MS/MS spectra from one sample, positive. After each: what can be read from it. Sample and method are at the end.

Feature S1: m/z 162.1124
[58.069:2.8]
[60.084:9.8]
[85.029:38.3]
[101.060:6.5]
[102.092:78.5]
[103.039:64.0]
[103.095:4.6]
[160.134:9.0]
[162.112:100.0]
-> Composition C7H16NO3+; not identified further. It comes off at 17 s.
Annotated peaks: 162.112: C7H16NO3+ (precursor); 103.039: C4H7O3+ (loss of C3H9N); 102.092: C5H12NO+ (loss of C2H4O2); 101.060: C5H9O2+ (loss of C2H7NO); 85.029: C4H5O2+ (loss of C3H11NO)

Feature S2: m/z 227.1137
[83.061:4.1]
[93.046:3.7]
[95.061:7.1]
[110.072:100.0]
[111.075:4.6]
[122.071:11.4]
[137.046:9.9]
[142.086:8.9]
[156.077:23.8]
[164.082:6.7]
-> C9H14N4O3, seen as [M+H]+. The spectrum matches Carnosine, NCCC(=O)NC(Cc1cnc[nH]1)C(=O)O (MSI level 2). It comes off at 19 s.
Annotated peaks: 164.082: C8H10N3O+ (loss of CH5NO2); 156.077: C6H10N3O2+ (loss of C3H5NO); 122.071: C6H8N3+; 110.072: C5H8N3+ histidine immonium; 95.061: C5H7N2+; 93.046: C5H5N2+; 83.061: C4H7N2+

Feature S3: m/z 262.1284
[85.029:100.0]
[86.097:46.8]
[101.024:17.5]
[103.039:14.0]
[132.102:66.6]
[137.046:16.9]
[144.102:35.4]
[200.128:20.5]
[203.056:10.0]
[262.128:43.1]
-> Level 3: CAR 4:1;O2 | C11H19NO6 | [M+H]+. The places of the oxygens and of any double bond are not determined. It comes off at 22 s.
Annotated peaks: 262.128: C11H20NO6+ (precursor); 203.056: C8H11O6+ (loss of C3H9N); 200.128: C10H18NO3+ (loss of CH2O3); 144.102: C7H14NO2+; 137.046: C4H9O5+; 132.102: C6H14NO2+; 103.039: C4H7O3+; 101.024: C4H5O3+; 86.097: C5H12N+; 85.029: C4H5O2+

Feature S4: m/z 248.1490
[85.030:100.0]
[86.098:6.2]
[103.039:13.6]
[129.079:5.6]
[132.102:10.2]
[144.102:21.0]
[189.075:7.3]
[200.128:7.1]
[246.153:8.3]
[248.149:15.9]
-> CAR 4:0;O, C11H21NO5, [M+H]+; acylcarnitine by its class-specific fragments. Only the carbons, unsaturation and extra oxygens of the chain are known. It comes off at 23 s.
Annotated peaks: 248.149: C11H22NO5+ (precursor); 200.128: C10H18NO3+ (loss of CH4O2); 144.102: C7H14NO2+; 132.102: C6H14NO2+; 103.039: C4H7O3+; 85.030: C4H5O2+

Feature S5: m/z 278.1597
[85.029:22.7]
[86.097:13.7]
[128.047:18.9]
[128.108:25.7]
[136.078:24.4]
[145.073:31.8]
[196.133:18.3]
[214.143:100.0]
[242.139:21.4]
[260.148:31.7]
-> C12H24NO6+; most likely C12H23NO6 as [M+H]+. No structure assigned. It comes off at 32 s.
Annotated peaks: 242.139: C12H20NO4+ (loss of 2 H2O); 214.143: C11H20NO3+ (loss of CH2O2 + H2O); 196.133: C11H18NO2+ (loss of CH6O4); 128.108: C7H14NO+; 86.097: C5H12N+; 85.029: C4H5O2+

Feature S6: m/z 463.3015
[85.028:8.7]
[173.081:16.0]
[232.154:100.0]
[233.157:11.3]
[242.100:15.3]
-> Composition C22H43N2O8+; not identified further. It comes off at 34 s.
Annotated peaks: 232.154: C11H22NO4+; 173.081: C8H13O4+; 85.028: C4H5O2+

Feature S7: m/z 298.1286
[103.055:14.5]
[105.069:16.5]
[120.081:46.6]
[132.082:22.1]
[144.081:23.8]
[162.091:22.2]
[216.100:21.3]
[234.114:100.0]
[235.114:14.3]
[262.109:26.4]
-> C14H20NO6+; most likely C14H19NO6 as [M+H]+. No structure assigned. It comes off at 36 s.
Annotated peaks: 262.109: C14H16NO4+ (loss of 2 H2O); 234.114: C13H16NO3+ (loss of CH2O2 + H2O); 144.081: C10H10N+; 132.082: C9H10N+; 120.081: C8H10N+; 105.069: C8H9+; 103.055: C8H7+
Candidates for C14H19NO6 [M+H]+, with the chance of each: 0.28 O=C(O)C(Cc1ccccc1)NCC1(O)OCC(O)C1O; 0.05 O=CC(NC(Cc1ccccc1)C(=O)O)C(O)C(O)CO (in silico); 0.03 O=C(O)C(Cc1ccccc1)N=CC(O)C(O)C(O)CO (in silico); 0.64 something else

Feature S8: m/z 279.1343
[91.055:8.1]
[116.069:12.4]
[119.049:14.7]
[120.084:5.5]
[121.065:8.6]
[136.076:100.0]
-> Tentative: tyrosyl-proline (C14H18N2O4, [M+H]+), NC(Cc1ccc(O)cc1)C(=O)N1CCCC1C(=O)O, or a close isomer. It comes off at 42 s.
Annotated peaks: 136.076: C8H10NO+; 121.065: C8H9O+; 119.049: C8H7O+; 91.055: C7H7+

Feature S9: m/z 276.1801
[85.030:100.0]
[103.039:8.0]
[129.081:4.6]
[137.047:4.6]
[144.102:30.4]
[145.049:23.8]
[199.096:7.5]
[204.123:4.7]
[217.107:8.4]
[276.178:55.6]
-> Lipid: CAR 6:0;O (C13H25NO5, [M+H]+). It comes off at 58 s.
Annotated peaks: 276.178: C13H26NO5+ (precursor); 217.107: C10H17O5+ (loss of C3H9N); 204.123: C9H18NO4+ (loss of C4H8O); 199.096: C10H15O4+ (loss of C3H11NO); 145.049: C6H9O4+; 144.102: C7H14NO2+; 103.039: C4H7O3+

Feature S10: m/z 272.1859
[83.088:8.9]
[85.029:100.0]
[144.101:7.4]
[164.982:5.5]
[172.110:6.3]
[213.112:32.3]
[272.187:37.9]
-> Level 3: CAR 7:1 | C14H25NO4 | [M+H]+. It comes off at 208 s.
Annotated peaks: 272.187: C14H26NO4+ (precursor); 213.112: C11H17O4+ (loss of C3H9N); 85.029: C4H5O2+

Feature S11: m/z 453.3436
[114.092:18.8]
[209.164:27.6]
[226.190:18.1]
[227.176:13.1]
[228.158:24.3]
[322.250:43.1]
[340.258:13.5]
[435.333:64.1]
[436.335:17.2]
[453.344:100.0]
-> Composition C24H45N4O4+; not identified further. It comes off at 223 s.
Annotated peaks: 453.344: C24H45N4O4+ (precursor); 435.333: C24H43N4O3+ (loss of H2O); 322.250: C18H32N3O2+; 227.176: C12H23N2O2+; 114.092: C6H12NO+

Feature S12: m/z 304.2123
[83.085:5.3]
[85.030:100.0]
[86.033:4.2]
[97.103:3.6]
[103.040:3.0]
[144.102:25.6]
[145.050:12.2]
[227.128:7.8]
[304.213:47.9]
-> [M+H]+ of CAR 8:0;O, C15H29NO5 (rule-based lipid annotation). It comes off at 228 s.
Annotated peaks: 304.213: C15H30NO5+ (precursor); 227.128: C12H19O4+ (loss of C3H11NO); 145.050: C6H9O4+; 144.102: C7H14NO2+; 83.085: C6H11+

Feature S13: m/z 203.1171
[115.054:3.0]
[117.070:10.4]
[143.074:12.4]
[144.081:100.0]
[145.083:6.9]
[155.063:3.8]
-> Putatively N-Acetyltryptamine (C12H14N2O, [M+H]+): CC(=O)NCCc1c[nH]c2ccccc12. It comes off at 241 s.
Annotated peaks: 144.081: C10H10N+ (loss of C2H5NO); 143.074: C10H9N+•; 117.070: C9H9+ (loss of C3H6N2O); 115.054: C9H7+ (loss of C3H8N2O)

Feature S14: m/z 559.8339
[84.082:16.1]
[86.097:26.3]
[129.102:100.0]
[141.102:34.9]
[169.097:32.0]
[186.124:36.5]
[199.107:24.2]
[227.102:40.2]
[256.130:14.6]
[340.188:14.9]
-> Unknown. It comes off at 242 s.

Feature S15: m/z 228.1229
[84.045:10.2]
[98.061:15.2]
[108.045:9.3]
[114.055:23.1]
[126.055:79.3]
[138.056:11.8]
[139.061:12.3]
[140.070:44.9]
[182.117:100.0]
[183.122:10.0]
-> C11H18NO4+; most likely C11H17NO4 as [M+H]+. No structure assigned. Class: Carboxylic acids and derivatives. It comes off at 243 s.
Annotated peaks: 182.117: C10H16NO2+ (loss of CH2O2); 140.070: C7H10NO2+ (loss of C4H8O2); 138.056: C7H8NO2+ (loss of C4H10O2); 126.055: C6H8NO2+; 114.055: C5H8NO2+; 108.045: C6H6NO+; 98.061: C5H8NO+; 84.045: C4H6NO+

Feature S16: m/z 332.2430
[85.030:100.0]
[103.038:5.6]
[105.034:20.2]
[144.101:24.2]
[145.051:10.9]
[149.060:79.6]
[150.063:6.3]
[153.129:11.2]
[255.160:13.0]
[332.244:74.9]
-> acylcarnitine; CAR 10:0;O; C17H33NO5; [M+H]+. The places of the oxygens and of any double bond are not determined. It comes off at 281 s.
Annotated peaks: 332.244: C17H34NO5+ (precursor); 255.160: C14H23O4+ (loss of C3H11NO); 153.129: C10H17O+; 149.060: C9H9O2+; 105.034: C7H5O+

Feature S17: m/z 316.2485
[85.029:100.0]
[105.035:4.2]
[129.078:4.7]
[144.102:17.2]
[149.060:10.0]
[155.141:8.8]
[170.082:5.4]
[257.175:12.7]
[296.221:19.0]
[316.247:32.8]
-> Level 3: CAR 10:0 | C17H33NO4 | [M+H]+. It comes off at 326 s.
Annotated peaks: 316.247: C17H34NO4+ (precursor); 257.175: C14H25O4+ (loss of C3H9N); 170.082: C8H12NO3+; 149.060: C9H9O2+; 144.102: C7H14NO2+; 85.029: C4H5O2+

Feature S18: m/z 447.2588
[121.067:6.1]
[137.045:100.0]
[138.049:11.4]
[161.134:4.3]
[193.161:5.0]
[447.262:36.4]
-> Not annotated. It comes off at 332 s.

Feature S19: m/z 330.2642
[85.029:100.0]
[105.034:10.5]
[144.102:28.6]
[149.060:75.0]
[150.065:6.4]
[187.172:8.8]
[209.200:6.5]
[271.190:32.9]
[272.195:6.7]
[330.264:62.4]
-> Fragments are those of a acylcarnitine. Mass fits CAR 11:0, C18H35NO4, as [M+H]+. It comes off at 337 s.
Annotated peaks: 330.264: C18H36NO4+ (precursor); 271.190: C15H27O4+ (loss of C3H9N); 149.060: C9H9O2+; 144.102: C7H14NO2+; 105.034: C7H5O+; 85.029: C4H5O2+

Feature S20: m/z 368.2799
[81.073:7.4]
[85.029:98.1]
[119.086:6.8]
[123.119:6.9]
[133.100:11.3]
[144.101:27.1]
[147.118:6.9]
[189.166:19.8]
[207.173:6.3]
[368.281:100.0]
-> CAR 14:2, C21H37NO4, [M+H]+; acylcarnitine by its class-specific fragments. It comes off at 364 s.
Annotated peaks: 368.281: C21H38NO4+ (precursor); 147.118: C11H15+; 119.086: C9H11+; 85.029: C4H5O2+

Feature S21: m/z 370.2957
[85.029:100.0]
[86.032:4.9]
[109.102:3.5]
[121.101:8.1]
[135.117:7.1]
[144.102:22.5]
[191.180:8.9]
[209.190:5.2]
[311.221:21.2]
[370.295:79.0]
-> Level 3: CAR 14:1 | C21H39NO4 | [M+H]+. Double-bond position and branching are not determined. It comes off at 385 s.
Annotated peaks: 370.295: C21H40NO4+ (precursor); 311.221: C18H31O4+ (loss of C3H9N); 209.190: C14H25O+; 191.180: C14H23+; 144.102: C7H14NO2+; 135.117: C10H15+; 121.101: C9H13+; 85.029: C4H5O2+

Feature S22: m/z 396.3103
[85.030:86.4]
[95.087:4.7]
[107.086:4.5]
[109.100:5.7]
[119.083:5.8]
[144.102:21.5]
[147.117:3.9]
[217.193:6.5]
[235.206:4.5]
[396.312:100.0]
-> Fragments are those of a acylcarnitine. Mass fits CAR 16:2, C23H41NO4, as [M+H]+. The chain is known only by its carbons and double bonds. It comes off at 396 s.
Annotated peaks: 396.312: C23H42NO4+ (precursor); 235.206: C16H27O+; 147.117: C11H15+; 144.102: C7H14NO2+; 107.086: C8H11+; 85.030: C4H5O2+

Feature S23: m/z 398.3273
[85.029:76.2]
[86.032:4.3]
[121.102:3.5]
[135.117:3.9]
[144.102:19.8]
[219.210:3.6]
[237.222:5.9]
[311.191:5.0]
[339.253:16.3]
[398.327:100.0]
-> Lipid: CAR 16:1 (C23H43NO4, [M+H]+). It comes off at 418 s.
Annotated peaks: 398.327: C23H44NO4+ (precursor); 339.253: C20H35O4+ (loss of C3H9N); 237.222: C16H29O+; 144.102: C7H14NO2+; 135.117: C10H15+; 121.102: C9H13+; 85.029: C4H5O2+

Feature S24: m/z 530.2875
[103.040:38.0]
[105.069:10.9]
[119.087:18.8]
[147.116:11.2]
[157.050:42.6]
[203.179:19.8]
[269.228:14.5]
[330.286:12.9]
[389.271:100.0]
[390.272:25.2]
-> C26H45NO8P+; most likely C26H44NO8P as [M+H]+. No structure assigned. Class: Glycerophospholipids. It comes off at 420 s.
Annotated peaks: 389.271: C24H37O4+; 269.228: C20H29+; 203.179: C15H23+; 157.050: C7H9O4+; 105.069: C8H9+; 103.040: C4H7O3+
Candidates for C26H44NO8P [M+H]+, with the chance of each: 0.07 CCCCCC=CCC=CCC=CCC=CCCCC(=O)OCC(COP(=O)(O)OCCN)OC=O (in silico); 0.06 CCCCCC=CCC=CCC=CCC=CCCCC(=O)OC(COC=O)COP(=O)(O)OCCN (in silico); 0.87 something else

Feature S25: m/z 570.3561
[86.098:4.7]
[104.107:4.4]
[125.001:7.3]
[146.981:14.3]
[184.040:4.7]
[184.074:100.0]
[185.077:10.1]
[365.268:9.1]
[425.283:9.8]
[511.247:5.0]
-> Composition C30H53NO7P+; not identified further. It comes off at 420 s.
Annotated peaks: 425.283: C24H42O4P+; 365.268: C22H37O4+; 184.074: C5H15NO4P+; 184.040: C11H6NO2+; 125.001: C2H6O4P+; 104.107: C5H14NO+

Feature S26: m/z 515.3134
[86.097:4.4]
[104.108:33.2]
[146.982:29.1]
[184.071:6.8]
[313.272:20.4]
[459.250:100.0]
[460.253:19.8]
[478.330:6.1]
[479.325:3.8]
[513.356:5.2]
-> No annotation. It comes off at 422 s.

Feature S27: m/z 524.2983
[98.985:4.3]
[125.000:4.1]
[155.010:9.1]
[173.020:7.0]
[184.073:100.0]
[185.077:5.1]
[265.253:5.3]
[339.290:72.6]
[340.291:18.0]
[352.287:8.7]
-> Lipid LPS 18:1 (C24H46NO9P, [M+H]+); chains and positions are not fixed. It comes off at 423 s.
Annotated peaks: 352.287: C21H38NO3+; 339.290: C21H39O3+; 265.253: C18H33O+; 184.073: C5H15NO4P+; 155.010: C3H8O5P+; 125.000: C2H6O4P+; 98.985: H4O4P+

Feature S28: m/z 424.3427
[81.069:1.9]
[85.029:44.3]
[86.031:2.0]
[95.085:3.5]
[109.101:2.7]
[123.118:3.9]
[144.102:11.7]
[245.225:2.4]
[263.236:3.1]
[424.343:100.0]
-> CAR 18:2, C25H45NO4, [M+H]+; acylcarnitine by its class-specific fragments. The chain is known only by its carbons and double bonds. It comes off at 429 s.
Annotated peaks: 424.343: C25H46NO4+ (precursor); 144.102: C7H14NO2+; 123.118: C9H15+; 109.101: C8H13+; 95.085: C7H11+; 85.029: C4H5O2+; 81.069: C6H9+

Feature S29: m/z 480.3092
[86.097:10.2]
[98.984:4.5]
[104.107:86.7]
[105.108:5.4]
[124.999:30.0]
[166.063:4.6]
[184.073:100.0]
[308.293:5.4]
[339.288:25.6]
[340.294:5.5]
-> Composition C23H47NO7P+; not identified further. Class: Glycerophospholipids. It comes off at 430 s.
Annotated peaks: 184.073: C5H15NO4P+; 166.063: C5H13NO3P+; 104.107: C5H14NO+; 98.984: H4O4P+; 86.097: C5H12N+

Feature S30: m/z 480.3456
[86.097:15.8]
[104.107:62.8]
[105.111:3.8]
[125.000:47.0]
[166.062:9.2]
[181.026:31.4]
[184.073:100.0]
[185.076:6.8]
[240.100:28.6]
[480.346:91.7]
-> Composition C24H51NO6P+; not identified further. It comes off at 432 s.
Annotated peaks: 480.346: C24H51NO6P+ (precursor); 240.100: C8H19NO5P+; 184.073: C5H15NO4P+; 181.026: C5H10O5P+; 166.062: C5H13NO3P+; 125.000: C2H6O4P+; 104.107: C5H14NO+; 86.097: C5H12N+

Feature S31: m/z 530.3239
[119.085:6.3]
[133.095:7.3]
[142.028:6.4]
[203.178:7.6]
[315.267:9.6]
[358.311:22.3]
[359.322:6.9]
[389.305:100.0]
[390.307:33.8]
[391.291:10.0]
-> [M+H]+ of LPE 22:4, C27H48NO7P (rule-based lipid annotation). The chain is known only by its carbons and double bonds. It comes off at 434 s.
Annotated peaks: 389.305: C25H41O3+; 358.311: C24H40NO+

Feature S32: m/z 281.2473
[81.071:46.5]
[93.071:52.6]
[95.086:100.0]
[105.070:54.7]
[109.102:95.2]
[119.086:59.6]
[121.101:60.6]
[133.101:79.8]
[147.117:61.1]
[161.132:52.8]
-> Composition C18H33O2+; not identified further. It comes off at 437 s.
Annotated peaks: 147.117: C11H15+; 133.101: C10H13+; 121.101: C9H13+; 119.086: C9H11+; 109.102: C8H13+; 105.070: C8H9+; 95.086: C7H11+; 93.071: C7H9+; 81.071: C6H9+

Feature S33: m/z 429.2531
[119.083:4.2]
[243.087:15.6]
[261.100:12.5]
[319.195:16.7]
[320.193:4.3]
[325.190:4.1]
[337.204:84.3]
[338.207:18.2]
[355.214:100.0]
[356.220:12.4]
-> No annotation. It comes off at 438 s.

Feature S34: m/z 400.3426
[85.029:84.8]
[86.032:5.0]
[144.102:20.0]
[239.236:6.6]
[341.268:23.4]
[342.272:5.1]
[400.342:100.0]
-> Composition C23H46NO4+; not identified further. It comes off at 444 s.
Annotated peaks: 400.342: C23H46NO4+ (precursor); 341.268: C20H37O4+ (loss of C3H9N); 144.102: C7H14NO2+; 85.029: C4H5O2+

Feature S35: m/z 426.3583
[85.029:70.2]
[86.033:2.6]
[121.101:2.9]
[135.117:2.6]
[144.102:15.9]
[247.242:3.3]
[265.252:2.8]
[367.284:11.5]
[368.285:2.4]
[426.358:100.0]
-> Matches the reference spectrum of CAR 18:1: C25H47NO4, ion [M+H]+. The chain is known only by its carbons and double bonds. It comes off at 454 s.
Annotated peaks: 426.358: C25H48NO4+ (precursor); 367.284: C22H39O4+ (loss of C3H9N); 265.252: C18H33O+; 247.242: C18H31+; 144.102: C7H14NO2+; 135.117: C10H15+; 85.029: C4H5O2+

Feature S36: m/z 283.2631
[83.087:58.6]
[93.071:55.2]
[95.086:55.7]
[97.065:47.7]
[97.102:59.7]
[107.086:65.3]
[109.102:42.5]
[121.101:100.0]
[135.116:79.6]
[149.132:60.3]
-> Composition C18H35O2+; not identified further. It comes off at 462 s.
Annotated peaks: 149.132: C11H17+; 121.101: C9H13+; 109.102: C8H13+; 107.086: C8H11+; 97.065: C6H9O+; 95.086: C7H11+; 93.071: C7H9+; 83.087: C6H11+

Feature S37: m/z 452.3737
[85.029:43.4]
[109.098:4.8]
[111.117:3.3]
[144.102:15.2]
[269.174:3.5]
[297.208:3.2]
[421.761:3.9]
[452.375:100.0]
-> Composition C27H50NO4+; not identified further. It comes off at 465 s.
Annotated peaks: 452.375: C27H50NO4+ (precursor); 297.208: C17H29O4+; 144.102: C7H14NO2+; 111.117: C8H15+; 85.029: C4H5O2+

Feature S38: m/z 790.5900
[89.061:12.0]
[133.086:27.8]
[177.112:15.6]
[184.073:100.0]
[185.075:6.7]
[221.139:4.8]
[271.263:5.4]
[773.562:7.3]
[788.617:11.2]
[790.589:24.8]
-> Not annotated. It comes off at 487 s.

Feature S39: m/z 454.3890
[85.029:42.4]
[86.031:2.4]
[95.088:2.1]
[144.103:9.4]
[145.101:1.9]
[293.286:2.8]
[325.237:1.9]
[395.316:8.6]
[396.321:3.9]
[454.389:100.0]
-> acylcarnitine; CAR 20:1; C27H51NO4; [M+H]+. The chain is known only by its carbons and double bonds. It comes off at 490 s.
Annotated peaks: 454.389: C27H52NO4+ (precursor); 395.316: C24H43O4+ (loss of C3H9N); 325.237: C19H33O4+; 293.286: C20H37O+; 145.101: C11H13+; 144.103: C7H14NO2+; 85.029: C4H5O2+

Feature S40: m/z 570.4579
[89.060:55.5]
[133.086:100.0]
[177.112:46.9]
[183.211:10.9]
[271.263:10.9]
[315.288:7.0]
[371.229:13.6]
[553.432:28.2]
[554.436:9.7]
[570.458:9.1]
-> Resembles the [M+NH4]+ spectrum of Polidocanol (CCCCCCCCCCCCOCCOCCOCCOCCOCCOCCOCCOCCOCCO, m/z 600.4681); the precursor differs by -CH2O. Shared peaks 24, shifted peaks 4. So [M+NH4]+ of C29H60O9. The scaffold is a hypothesis. It comes off at 493 s.
Annotated peaks: 570.458: C29H64NO9+ (precursor); 553.432: C29H61O9+ (loss of NH3); 371.229: C16H35O9+; 271.263: C17H35O2+; 183.211: C13H27+; 177.112: C8H17O4+; 133.086: C6H13O3+; 89.060: C4H9O2+

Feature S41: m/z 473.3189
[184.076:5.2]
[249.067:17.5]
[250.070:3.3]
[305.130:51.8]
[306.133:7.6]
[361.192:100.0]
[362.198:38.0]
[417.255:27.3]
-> C29H46O3P+; most likely C29H45O3P as [M+H]+. No structure assigned. Class: Benzene and substituted derivatives. It comes off at 588 s.
Annotated peaks: 417.255: C25H38O3P+ (loss of C4H8); 361.192: C21H30O3P+; 305.130: C17H22O3P+; 249.067: C13H14O3P+
Candidates for C29H45O3P [M+H]+, with the chance of each: 0.25 CC(C)(C)c1ccc(OP(C)(=O)Oc2ccc(C(C)(C)C)cc2C(C)(C)C)c(C(C)(C)C)c1; 0.14 bis(2,4-ditert-butylphenyl) methyl phosphite, COP(Oc1ccc(C(C)(C)C)cc1C(C)(C)C)Oc1ccc(C(C)(C)C)cc1C(C)(C)C; 0.11 Cc1cc(C(C)(C)C)c(OP(O)Oc2ccc(C(C)(C)C)cc2C(C)(C)C)c(C(C)(C)C)c1; 0.50 something else

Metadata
Source given for the study: food metagenome
MS platform: maXis
Preparation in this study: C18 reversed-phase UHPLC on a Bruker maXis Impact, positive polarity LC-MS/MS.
Method: maXis Impact C18 RP-UHPLC positive mode
Rerun: yes
Material: veal shoulder roast, cooked
Setting: food
Project: GFOP CMI workshop test data
Repository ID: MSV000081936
